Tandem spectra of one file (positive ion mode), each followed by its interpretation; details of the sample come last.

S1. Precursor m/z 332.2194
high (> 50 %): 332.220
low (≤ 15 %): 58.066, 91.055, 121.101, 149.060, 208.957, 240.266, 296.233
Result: Composition C18H31NNaO3+; not identified further. Another ion of the same compound would help confirm this. Estimated probability 0.94. It comes off at 636 s.
Fragment ions: 58.066 C3H8N+; 91.055 C7H7+; 121.101 C9H13+; 149.060 C9H9O2+; 332.220 precursor

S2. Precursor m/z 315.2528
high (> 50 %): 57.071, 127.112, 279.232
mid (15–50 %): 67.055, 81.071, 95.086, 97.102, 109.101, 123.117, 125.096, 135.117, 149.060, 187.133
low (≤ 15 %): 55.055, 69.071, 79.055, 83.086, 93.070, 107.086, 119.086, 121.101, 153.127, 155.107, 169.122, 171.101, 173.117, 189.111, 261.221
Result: Composition C18H35O4+; not identified further. Estimated probability 1.00. It comes off at 648 s.
Fragment ions: 55.055 C4H7+; 57.071 C4H9+; 67.055 C5H7+; 69.071 C5H9+; 79.055 C6H7+; 81.071 C6H9+; 83.086 C6H11+; 93.070 C7H9+; 95.086 C7H11+; 97.102 C7H13+; 107.086 C8H11+; 109.101 C8H13+; 119.086 C9H11+; 121.101 C9H13+; 123.117 C9H15+; 125.096 C8H13O+; 127.112 C8H15O+; 135.117 C10H15+; 153.127 C10H17O+; 155.107 C9H15O2+; 169.122 C10H17O2+; 173.117 C9H17O3+; 187.133 C10H19O3+; 261.221 C18H29O+ (3 H2O lost); 279.232 C18H31O2+ (2 H2O lost)

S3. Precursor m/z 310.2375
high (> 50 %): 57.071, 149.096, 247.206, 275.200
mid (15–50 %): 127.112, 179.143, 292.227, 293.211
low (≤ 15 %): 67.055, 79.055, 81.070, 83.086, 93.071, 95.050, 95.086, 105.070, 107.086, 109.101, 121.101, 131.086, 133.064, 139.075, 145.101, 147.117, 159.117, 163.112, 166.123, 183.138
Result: Composition C18H32NO3+; not identified further. Estimated probability 0.96. It comes off at 636 s.
Fragment ions: 57.071 C4H9+; 67.055 C5H7+; 79.055 C6H7+; 81.070 C6H9+; 83.086 C6H11+; 93.071 C7H9+; 95.050 C6H7O+; 95.086 C7H11+; 105.070 C8H9+; 107.086 C8H11+; 109.101 C8H13+; 121.101 C9H13+; 127.112 C8H15O+; 131.086 C10H11+; 133.064 C9H9O+; 139.075 C8H11O2+; 145.101 C11H13+; 147.117 C11H15+; 149.096 C10H13O+; 159.117 C12H15+; 163.112 C11H15O+; 166.123 C10H16NO+; 179.143 C12H19O+; 183.138 C11H19O2+; 247.206 C17H27O+ (CH5NO2 lost); 275.200 C18H27O2+ (H2O + NH3 lost); 292.227 C18H30NO2+ (H2O lost); 293.211 C18H29O3+ (NH3 lost)

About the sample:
MS platform: Q Exactive
Run type: blank
Method: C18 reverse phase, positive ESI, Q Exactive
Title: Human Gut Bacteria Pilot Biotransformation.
